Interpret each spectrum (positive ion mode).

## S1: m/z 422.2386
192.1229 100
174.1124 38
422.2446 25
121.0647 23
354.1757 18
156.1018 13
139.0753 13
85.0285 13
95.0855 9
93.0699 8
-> Tentative composition C19H36NO9+. (p = 0.89). RT 3.6 min.
Peak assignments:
  354.1757 C14H28NO9+ (C5H8 lost)
  192.1229 C8H18NO4+
  174.1124 C8H16NO3+
  156.1018 C8H14NO2+
  139.0753 C8H11O2+
  121.0647 C8H9O+
  95.0855 C7H11+
  93.0699 C7H9+
  85.0285 C4H5O2+

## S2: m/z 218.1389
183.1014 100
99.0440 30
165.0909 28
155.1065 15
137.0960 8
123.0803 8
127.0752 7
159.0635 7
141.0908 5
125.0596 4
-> Composition C10H20NO4+; not identified further. (p = 1.00). RT 3.2 min.
Peak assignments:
  183.1014 C10H15O3+ (H2O + NH3 lost)
  165.0909 C10H13O2+ (2 H2O + NH3 lost)
  155.1065 C9H15O2+ (CH5NO2 lost)
  141.0908 C8H13O2+ (C2H7NO2 lost)
  137.0960 C9H13O+ (CH7NO3 lost)
  127.0752 C7H11O2+ (C3H9NO2 lost)
  125.0596 C7H9O2+ (C3H11NO2 lost)
  99.0440 C5H7O2+

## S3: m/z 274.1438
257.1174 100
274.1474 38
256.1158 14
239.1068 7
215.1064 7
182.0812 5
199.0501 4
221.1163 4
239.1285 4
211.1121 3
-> Composition C16H20NO3+; not identified further. (p = 1.00). RT 3.7 min.
Peak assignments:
  257.1174 C16H17O3+ (NH3 lost)
  239.1068 C16H15O2+ (H2O + NH3 lost)
  215.1064 C14H15O2+ (C2H5NO lost)
  182.0812 C9H12NO3+ (C7H8 lost)

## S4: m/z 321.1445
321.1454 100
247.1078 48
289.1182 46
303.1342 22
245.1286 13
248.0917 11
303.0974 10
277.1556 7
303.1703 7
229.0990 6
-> Composition C16H21N2O5+; not identified further. (p = 0.99). RT 3.5 min.
Peak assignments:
  321.1454 C16H21N2O5+ (precursor)
  303.1342 C16H19N2O4+ (H2O lost)
  289.1182 C15H17N2O4+ (CH4O lost)
  248.0917 C13H14NO4+ (C3H7NO lost)
  247.1078 C13H15N2O3+ (C3H6O2 lost)
  245.1286 C14H17N2O2+ (C2H4O3 lost)

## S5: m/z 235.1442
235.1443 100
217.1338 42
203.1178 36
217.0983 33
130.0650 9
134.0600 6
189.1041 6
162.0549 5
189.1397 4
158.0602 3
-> Composition C13H19N2O2+; not identified further. (p = 0.98). RT 3.7 min.
Peak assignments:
  235.1443 C13H19N2O2+ (precursor)
  217.1338 C13H17N2O+ (H2O lost)
  203.1178 C12H15N2O+ (CH4O lost)
  162.0549 C9H8NO2+ (C4H11N lost)
  158.0602 C10H8NO+ (C3H11NO lost)
  134.0600 C8H8NO+
  130.0650 C9H8N+

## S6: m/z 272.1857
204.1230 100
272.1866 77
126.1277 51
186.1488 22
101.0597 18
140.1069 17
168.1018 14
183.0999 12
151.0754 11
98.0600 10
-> Tentative composition C14H26NO4+. (p = 0.59). RT 3.6 min.
Peak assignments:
  272.1866 C14H26NO4+ (precursor)
  204.1230 C9H18NO4+ (C5H8 lost)
  186.1488 C10H20NO2+ (C4H6O2 lost)
  168.1018 C9H14NO2+
  140.1069 C8H14NO+
  126.1277 C8H16N+
  101.0597 C5H9O2+
  98.0600 C5H8NO+

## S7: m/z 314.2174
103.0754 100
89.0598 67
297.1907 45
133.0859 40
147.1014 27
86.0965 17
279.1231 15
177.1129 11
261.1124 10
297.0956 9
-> Ion C13H32NO7+, likely [M+NH4]+ of C13H28O7; structure open. (p = 0.95). RT 3.7 min.
Candidates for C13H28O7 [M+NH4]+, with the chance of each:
  hexaethylene glycol monomethyl ether, COCCOCCOCCOCCOCCOCCO 0.46
  not listed 0.54
Peak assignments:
  297.1907 C13H29O7+ (NH3 lost)
  147.1014 C7H15O3+
  103.0754 C5H11O2+
  89.0598 C4H9O2+

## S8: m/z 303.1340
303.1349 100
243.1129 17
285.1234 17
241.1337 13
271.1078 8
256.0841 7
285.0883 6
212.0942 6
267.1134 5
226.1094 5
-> Composition C16H19N2O4+; not identified further. (p = 0.99). RT 3.4 min.
Peak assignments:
  303.1349 C16H19N2O4+ (precursor)
  285.1234 C16H17N2O3+ (H2O lost)
  271.1078 C15H15N2O3+ (CH4O lost)
  267.1134 C16H15N2O2+ (2 H2O lost)
  256.0841 C14H12N2O3+•
  243.1129 C14H15N2O2+ (C2H4O2 lost)
  241.1337 C15H17N2O+ (CH2O3 lost)
  226.1094 C14H14N2O+•
  212.0942 C13H12N2O+•

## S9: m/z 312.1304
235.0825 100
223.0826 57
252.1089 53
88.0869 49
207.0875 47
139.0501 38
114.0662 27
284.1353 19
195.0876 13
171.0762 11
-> Ion C12H18N5O5+, likely [M+H]+ of C12H17N5O5; structure open. (p = 0.87). RT 3.2 min.
Peak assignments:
  284.1353 C11H18N5O4+ (CO lost)
  252.1089 C10H14N5O3+ (C2H4O2 lost)
  235.0825 C10H11N4O3+ (C2H7NO2 lost)
  223.0826 C9H11N4O3+ (C3H7NO2 lost)
  207.0875 C9H11N4O2+
  195.0876 C8H11N4O2+
  171.0762 C7H11N2O3+
  139.0501 C6H7N2O2+
  114.0662 C4H8N3O+
  88.0869 C3H10N3+

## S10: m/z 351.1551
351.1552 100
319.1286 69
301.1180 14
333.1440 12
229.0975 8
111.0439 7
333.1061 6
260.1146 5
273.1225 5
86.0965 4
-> Ion C17H23N2O6+, likely [M+H]+ of C17H22N2O6; structure open. (p = 0.83). RT 3.1 min.
Peak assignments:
  351.1552 C17H23N2O6+ (precursor)
  333.1440 C17H21N2O5+ (H2O lost)
  319.1286 C16H19N2O5+ (CH4O lost)
  301.1180 C16H17N2O4+ (CH6O2 lost)
  273.1225 C15H17N2O3+ (C2H6O3 lost)
  229.0975 C13H13N2O2+
  111.0439 C6H7O2+
  86.0965 C5H12N+

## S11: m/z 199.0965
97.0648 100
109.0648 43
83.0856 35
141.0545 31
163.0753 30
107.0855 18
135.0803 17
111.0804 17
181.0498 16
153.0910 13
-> Ion C10H15O4+, likely [M+H]+ of C10H14O4; structure open. (p = 0.97). RT 3.5 min.
Peak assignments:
  163.0753 C10H11O2+ (2 H2O lost)
  153.0910 C9H13O2+ (CH2O2 lost)
  141.0545 C7H9O3+ (C3H6O lost)
  111.0804 C7H11O+ (C3H4O3 lost)
  109.0648 C7H9O+ (C3H6O3 lost)
  107.0855 C8H11+ (C2H4O4 lost)
  97.0648 C6H9O+
  83.0856 C6H11+

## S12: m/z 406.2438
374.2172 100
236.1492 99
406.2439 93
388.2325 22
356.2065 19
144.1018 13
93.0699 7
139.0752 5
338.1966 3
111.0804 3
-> Tentative composition C19H36NO8+. (p = 0.88). RT 3.6 min.
Peak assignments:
  406.2439 C19H36NO8+ (precursor)
  388.2325 C19H34NO7+ (H2O lost)
  374.2172 C18H32NO7+ (CH4O lost)
  356.2065 C18H30NO6+ (CH6O2 lost)
  236.1492 C10H22NO5+
  144.1018 C7H14NO2+
  139.0752 C8H11O2+
  93.0699 C7H9+

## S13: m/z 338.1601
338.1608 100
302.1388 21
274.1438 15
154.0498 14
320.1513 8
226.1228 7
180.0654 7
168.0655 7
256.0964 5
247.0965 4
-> Ion C17H24NO6+, likely [M+H]+ of C17H23NO6; structure open. (p = 0.88). RT 3.6 min.
Peak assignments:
  338.1608 C17H24NO6+ (precursor)
  302.1388 C17H20NO4+ (2 H2O lost)
  274.1438 C16H20NO3+ (CH2O2 + H2O lost)
  256.0964 C15H14NO3+ (C2H10O3 lost)
  247.0965 C14H15O4+ (C3H9NO2 lost)
  226.1228 C15H16NO+
  180.0654 C9H10NO3+
  168.0655 C8H10NO3+
  154.0498 C7H8NO3+

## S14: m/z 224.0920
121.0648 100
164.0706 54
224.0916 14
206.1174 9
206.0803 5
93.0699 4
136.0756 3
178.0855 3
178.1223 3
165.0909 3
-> Composition C11H14NO4+; not identified further. (p = 1.00). RT 3.2 min.
Peak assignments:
  224.0916 C11H14NO4+ (precursor)
  206.0803 C11H12NO3+ (H2O lost)
  164.0706 C9H10NO2+ (C2H4O2 lost)
  121.0648 C8H9O+

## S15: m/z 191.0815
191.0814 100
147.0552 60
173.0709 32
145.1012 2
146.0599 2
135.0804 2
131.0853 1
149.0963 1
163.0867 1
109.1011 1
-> Ion C10H11N2O2+, likely [M+H]+ of C10H10N2O2; structure open. (p = 0.90). RT 3.6 min.
Candidates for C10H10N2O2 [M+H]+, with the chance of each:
  3-(2-Hydroxyethyl)quinazolin-4(3H)-one, O=c1c2ccccc2ncn1CCO 0.10
  2-[(1S)-1-hydroxyethyl]-1H-quinazolin-4-one, CC(O)c1nc(O)c2ccccc2n1 0.05
  not listed 0.85
Peak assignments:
  191.0814 C10H11N2O2+ (precursor)
  173.0709 C10H9N2O+ (H2O lost)
  147.0552 C8H7N2O+ (C2H4O lost)

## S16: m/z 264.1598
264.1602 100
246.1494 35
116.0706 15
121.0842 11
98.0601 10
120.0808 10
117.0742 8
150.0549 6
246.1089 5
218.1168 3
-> Ion C15H22NO3+, likely [M+H]+ of C15H21NO3; structure open. (p = 0.92). RT 3.4 min.
Candidates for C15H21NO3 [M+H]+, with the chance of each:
  Preubetain C, CN1C(CCC(=O)O)CC(O)C1Cc1ccccc1 0.41
  CC1CC(O)C2C(O)C(O)CN2C1c1ccccc1 0.04
  not listed 0.55
Peak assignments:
  264.1602 C15H22NO3+ (precursor)
  246.1494 C15H20NO2+ (H2O lost)
  218.1168 C13H16NO2+ (C2H6O lost)
  150.0549 C8H8NO2+
  120.0808 C8H10N+
  116.0706 C5H10NO2+
  98.0601 C5H8NO+

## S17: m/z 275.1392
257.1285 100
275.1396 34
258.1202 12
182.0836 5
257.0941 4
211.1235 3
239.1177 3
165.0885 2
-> Composition C15H19N2O3+; not identified further. (p = 0.97). RT 3.7 min.
Peak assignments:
  275.1396 C15H19N2O3+ (precursor)
  257.1285 C15H17N2O2+ (H2O lost)

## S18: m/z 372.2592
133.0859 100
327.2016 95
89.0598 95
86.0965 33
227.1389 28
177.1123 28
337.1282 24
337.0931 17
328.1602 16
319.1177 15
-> Composition C16H38NO8+; not identified further. (p = 0.96). RT 3.3 min.
Peak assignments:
  327.2016 C14H31O8+ (C2H7N lost)
  177.1123 C8H17O4+
  89.0598 C4H9O2+

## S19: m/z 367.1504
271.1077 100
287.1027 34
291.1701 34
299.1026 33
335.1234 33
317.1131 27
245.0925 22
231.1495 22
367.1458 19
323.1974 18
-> Ion C17H23N2O7+, likely [M+H]+ of C17H22N2O7; structure open. (p = 0.91). RT 3.4 min.
Peak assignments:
  367.1458 C17H23N2O7+ (precursor)
  335.1234 C16H19N2O6+ (CH4O lost)
  317.1131 C16H17N2O5+ (CH6O2 lost)
  299.1026 C16H15N2O4+ (CH8O3 lost)
  287.1027 C15H15N2O4+ (C2H8O3 lost)
  271.1077 C15H15N2O3+ (C2H8O4 lost)
  245.0925 C13H13N2O3+
  231.1495 C14H19N2O+

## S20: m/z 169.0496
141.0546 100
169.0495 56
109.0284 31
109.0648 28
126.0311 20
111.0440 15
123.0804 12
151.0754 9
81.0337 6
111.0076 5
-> Composition C8H9O4+; not identified further. (p = 1.00). RT 3.4 min.
Peak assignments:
  169.0495 C8H9O4+ (precursor)
  141.0546 C7H9O3+ (CO lost)
  126.0311 C6H6O3+•
  111.0440 C6H7O2+ (C2H2O2 lost)
  111.0076 C5H3O3+ (C3H6O lost)
  109.0284 C6H5O2+ (C2H4O2 lost)
  81.0337 C5H5O+ (C3H4O3 lost)

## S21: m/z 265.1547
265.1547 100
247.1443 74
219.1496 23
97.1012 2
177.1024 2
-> Ion C14H21N2O3+, likely [M+H]+ of C14H20N2O3; structure open. (p = 0.95). RT 3.3 min.
Peak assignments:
  265.1547 C14H21N2O3+ (precursor)
  247.1443 C14H19N2O2+ (H2O lost)
  219.1496 C13H19N2O+ (CH2O2 lost)

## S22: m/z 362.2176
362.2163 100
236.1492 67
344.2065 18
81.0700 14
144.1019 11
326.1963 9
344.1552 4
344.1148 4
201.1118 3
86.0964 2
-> C17H32NO7+ fits the precursor and fragments; [M+H]+ of C17H31NO7. Structure not assigned. RT 3.2 min.
Peak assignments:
  362.2163 C17H32NO7+ (precursor)
  344.2065 C17H30NO6+ (H2O lost)
  326.1963 C17H28NO5+ (2 H2O lost)
  236.1492 C10H22NO5+
  144.1019 C7H14NO2+
  81.0700 C6H9+

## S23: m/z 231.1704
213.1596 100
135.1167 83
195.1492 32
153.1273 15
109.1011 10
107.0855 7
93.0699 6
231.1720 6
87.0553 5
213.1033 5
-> Ion C11H23N2O3+, likely [M+H]+ of C11H22N2O3; structure open. (p = 0.82). RT 3.4 min.
Peak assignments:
  231.1720 C11H23N2O3+ (precursor)
  213.1596 C11H21N2O2+ (H2O lost)
  195.1492 C11H19N2O+ (2 H2O lost)
  153.1273 C10H17O+ (CH6N2O2 lost)
  135.1167 C10H15+ (CH8N2O3 lost)
  109.1011 C8H13+
  107.0855 C8H11+
  93.0699 C7H9+
  87.0553 C3H7N2O+

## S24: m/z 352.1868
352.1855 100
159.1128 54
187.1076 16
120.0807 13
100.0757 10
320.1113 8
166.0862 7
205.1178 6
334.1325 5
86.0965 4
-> Ion C17H26N3O5+, likely [M+H]+ of C17H25N3O5; structure open. (p = 0.97). RT 3.4 min.
Peak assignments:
  352.1855 C17H26N3O5+ (precursor)
  205.1178 C8H17N2O4+
  187.1076 C8H15N2O3+
  166.0862 C9H12NO2+
  159.1128 C7H15N2O2+
  120.0807 C8H10N+
  100.0757 C5H10NO+
  86.0965 C5H12N+

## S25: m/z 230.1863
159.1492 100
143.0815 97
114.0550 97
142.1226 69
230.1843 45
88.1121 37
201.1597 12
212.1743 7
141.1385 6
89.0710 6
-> Ion C11H24N3O2+, likely [M+H]+ of C11H23N3O2; structure open. Class: Carboxylic acids and derivatives. (p = 0.99). RT 3.1 min.
Peak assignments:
  230.1843 C11H24N3O2+ (precursor)
  201.1597 C10H21N2O2+ (CH3N lost)
  159.1492 C8H19N2O+ (C3H5NO lost)
  143.0815 C6H11N2O2+ (C5H13N lost)
  142.1226 C8H16NO+ (C3H8N2O lost)
  141.1385 C8H17N2+ (C3H7NO2 lost)
  114.0550 C5H8NO2+
  89.0710 C3H9N2O+
  88.1121 C5H14N+

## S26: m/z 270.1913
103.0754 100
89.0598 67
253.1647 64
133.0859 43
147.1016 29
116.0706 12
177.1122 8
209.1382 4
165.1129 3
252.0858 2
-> C11H24O6, seen as [M+NH4]+; assigned to 2,5,8,11,14-Pentaoxahexadecan-16-ol, COCCOCCOCCOCCOCCO. (p = 0.95). RT 3.3 min.
Candidates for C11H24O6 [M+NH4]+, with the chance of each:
  2,5,8,11,14-Pentaoxahexadecan-16-ol, COCCOCCOCCOCCOCCO 0.95
  not listed 0.05
Peak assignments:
  253.1647 C11H25O6+ (NH3 lost)
  177.1122 C8H17O4+ (C3H11NO2 lost)
  147.1016 C7H15O3+ (*CCOCCOCCOC)
  103.0754 C5H11O2+ (*CCOCCOC)
  89.0598 C4H9O2+

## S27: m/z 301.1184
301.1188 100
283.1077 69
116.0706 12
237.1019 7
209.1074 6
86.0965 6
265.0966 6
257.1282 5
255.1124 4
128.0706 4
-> Ion C16H17N2O4+, likely [M+H]+ of C16H16N2O4; structure open. (p = 0.85). RT 3.6 min.
Candidates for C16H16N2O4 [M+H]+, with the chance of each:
  O=C(O)CCc1ccnc(-c2cc(CCC(=O)O)ccn2)c1 0.06
  Nc1ccc(-c2ccc(N)c(CC(=O)O)c2)cc1CC(=O)O 0.04
  not listed 0.90
Peak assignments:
  301.1188 C16H17N2O4+ (precursor)
  283.1077 C16H15N2O3+ (H2O lost)
  265.0966 C16H13N2O2+ (2 H2O lost)
  257.1282 C15H17N2O2+ (CO2 lost)
  255.1124 C15H15N2O2+ (CH2O2 lost)
  237.1019 C15H13N2O+ (CH2O2 + H2O lost)
  209.1074 C14H13N2+ (C2H4O4 lost)
  128.0706 C6H10NO2+
  116.0706 C5H10NO2+

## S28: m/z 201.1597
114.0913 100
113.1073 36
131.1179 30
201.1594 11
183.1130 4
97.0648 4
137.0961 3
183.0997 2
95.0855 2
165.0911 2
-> Ion C10H21N2O2+, likely [M+H]+ of C10H20N2O2; structure open. (p = 0.96). RT 3.6 min.
Peak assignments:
  201.1594 C10H21N2O2+ (precursor)
  131.1179 C6H15N2O+ (C4H6O lost)
  114.0913 C6H12NO+ (C4H9NO lost)
  113.1073 C6H13N2+ (C4H8O2 lost)

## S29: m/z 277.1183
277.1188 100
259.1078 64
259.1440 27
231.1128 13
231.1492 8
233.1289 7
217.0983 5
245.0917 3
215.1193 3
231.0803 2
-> Composition C14H17N2O4+; not identified further. (p = 0.99). RT 3.2 min.
Peak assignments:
  277.1188 C14H17N2O4+ (precursor)
  259.1078 C14H15N2O3+ (H2O lost)
  245.0917 C13H13N2O3+ (CH4O lost)
  233.1289 C13H17N2O2+ (CO2 lost)
  231.1128 C13H15N2O2+ (CH2O2 lost)

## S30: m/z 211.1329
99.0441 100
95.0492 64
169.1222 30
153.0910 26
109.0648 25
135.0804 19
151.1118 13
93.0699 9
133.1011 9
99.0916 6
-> Composition C12H19O3+; not identified further. (p = 1.00). RT 3.6 min.
Peak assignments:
  169.1222 C10H17O2+ (C2H2O lost)
  153.0910 C9H13O2+ (C3H6O lost)
  151.1118 C10H15O+ (C2H4O2 lost)
  109.0648 C7H9O+
  99.0441 C5H7O2+
  95.0492 C6H7O+
  93.0699 C7H9+

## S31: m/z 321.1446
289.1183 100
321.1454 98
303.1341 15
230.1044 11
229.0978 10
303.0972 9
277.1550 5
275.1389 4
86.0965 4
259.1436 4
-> Composition C16H21N2O5+; not identified further. (p = 1.00). RT 3.1 min.
Peak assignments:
  321.1454 C16H21N2O5+ (precursor)
  303.1341 C16H19N2O4+ (H2O lost)
  289.1183 C15H17N2O4+ (CH4O lost)
  277.1550 C15H21N2O3+ (CO2 lost)
  275.1389 C15H19N2O3+ (CH2O2 lost)
  259.1436 C15H19N2O2+ (CH2O3 lost)
  230.1044 C13H14N2O2+•
  229.0978 C13H13N2O2+ (C3H8O3 lost)
  86.0965 C5H12N+

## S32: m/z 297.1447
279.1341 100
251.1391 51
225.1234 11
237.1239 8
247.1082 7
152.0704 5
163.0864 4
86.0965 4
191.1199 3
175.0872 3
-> Ion C14H21N2O5+, likely [M+H]+ of C14H20N2O5; structure open. (p = 0.86). RT 3.7 min.
Peak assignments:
  279.1341 C14H19N2O4+ (H2O lost)
  251.1391 C13H19N2O3+ (CH2O2 lost)
  247.1082 C13H15N2O3+ (CH6O2 lost)
  237.1239 C12H17N2O3+ (C2H4O2 lost)
  225.1234 C11H17N2O3+ (C3H4O2 lost)
  163.0864 C9H11N2O+
  152.0704 C8H10NO2+

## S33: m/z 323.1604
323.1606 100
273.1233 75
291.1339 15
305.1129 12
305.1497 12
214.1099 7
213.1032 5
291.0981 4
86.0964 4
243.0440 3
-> Ion C16H23N2O5+, likely [M+H]+ of C16H22N2O5; structure open. (p = 0.79). RT 3.4 min.
Candidates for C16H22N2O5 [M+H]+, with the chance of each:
  Terezine C, COC1=NC(OC)(C(C)C)C(=O)NC1(O)C(O)c1ccccc1 0.18
  not listed 0.82
Peak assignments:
  323.1606 C16H23N2O5+ (precursor)
  305.1497 C16H21N2O4+ (H2O lost)
  291.1339 C15H19N2O4+ (CH4O lost)
  273.1233 C15H17N2O3+ (CH6O2 lost)
  86.0964 C5H12N+

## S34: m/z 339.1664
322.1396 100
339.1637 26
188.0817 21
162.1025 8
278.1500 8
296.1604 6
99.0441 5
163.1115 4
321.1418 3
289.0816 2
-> Ion C15H23N4O5+, likely [M+H]+ of C15H22N4O5; structure open. (p = 0.71). RT 3.7 min.
Candidates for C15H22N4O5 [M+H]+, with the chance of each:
  Cc1cc2nc(NC(N)=O)n(CC(O)C(O)C(O)CO)c2cc1C (in silico) 0.14
  not listed 0.86
Peak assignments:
  339.1637 C15H23N4O5+ (precursor)
  322.1396 C15H20N3O5+ (NH3 lost)
  296.1604 C14H22N3O4+ (HNCO lost)
  278.1500 C14H20N3O3+ (CH3NO2 lost)
  188.0817 C10H10N3O+
  162.1025 C9H12N3+
  99.0441 C5H7O2+

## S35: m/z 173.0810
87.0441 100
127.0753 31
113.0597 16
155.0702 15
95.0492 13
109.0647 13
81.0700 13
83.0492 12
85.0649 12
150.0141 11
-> Composition C8H13O4+; not identified further. (p = 0.94). RT 3.3 min.
Peak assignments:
  155.0702 C8H11O3+ (H2O lost)
  127.0753 C7H11O2+ (CH2O2 lost)
  113.0597 C6H9O2+ (C2H4O2 lost)
  109.0647 C7H9O+ (CH2O2 + H2O lost)
  95.0492 C6H7O+ (C2H6O3 lost)
  87.0441 C4H7O2+ (C4H6O2 lost)
  85.0649 C5H9O+ (C3H4O3 lost)
  83.0492 C5H7O+ (C3H6O3 lost)
  81.0700 C6H9+ (C2H4O4 lost)

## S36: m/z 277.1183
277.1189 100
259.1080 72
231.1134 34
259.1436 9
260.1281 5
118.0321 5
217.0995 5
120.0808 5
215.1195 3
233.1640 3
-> Composition C14H17N2O4+; not identified further. (p = 1.00). RT 3.5 min.
Peak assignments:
  277.1189 C14H17N2O4+ (precursor)
  259.1080 C14H15N2O3+ (H2O lost)
  231.1134 C13H15N2O2+ (CH2O2 lost)
  120.0808 C8H10N+

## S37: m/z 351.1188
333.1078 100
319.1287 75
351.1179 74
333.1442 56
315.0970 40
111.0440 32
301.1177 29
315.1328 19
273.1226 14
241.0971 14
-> Composition C16H19N2O7+; not identified further. (p = 0.90). RT 3.3 min.
Peak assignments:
  351.1179 C16H19N2O7+ (precursor)
  333.1078 C16H17N2O6+ (H2O lost)
  315.0970 C16H15N2O5+ (2 H2O lost)
  273.1226 C15H17N2O3+ (CH2O4 lost)
  241.0971 C14H13N2O2+
  111.0440 C6H7O2+

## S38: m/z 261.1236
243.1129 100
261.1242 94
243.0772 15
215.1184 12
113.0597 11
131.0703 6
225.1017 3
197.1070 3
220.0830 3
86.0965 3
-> Ion C14H17N2O3+, likely [M+H]+ of C14H16N2O3; structure open. (p = 0.82). RT 3.3 min.
Peak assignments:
  261.1242 C14H17N2O3+ (precursor)
  243.1129 C14H15N2O2+ (H2O lost)
  215.1184 C13H15N2O+ (CH2O2 lost)
  131.0703 C6H11O3+
  113.0597 C6H9O2+

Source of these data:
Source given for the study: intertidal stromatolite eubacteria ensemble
Acquired on: Q Exactive
Preparation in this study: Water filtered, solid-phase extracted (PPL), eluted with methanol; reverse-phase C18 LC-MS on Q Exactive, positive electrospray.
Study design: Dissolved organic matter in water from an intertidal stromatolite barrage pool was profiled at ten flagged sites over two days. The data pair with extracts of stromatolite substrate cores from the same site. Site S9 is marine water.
This injection: site: S7; setting: stromatolite barrage pool; method: C18 reverse phase, positive ESI, Q Exactive; extract: methanol (100%); material: pool water (dissolved organic matter)
Study: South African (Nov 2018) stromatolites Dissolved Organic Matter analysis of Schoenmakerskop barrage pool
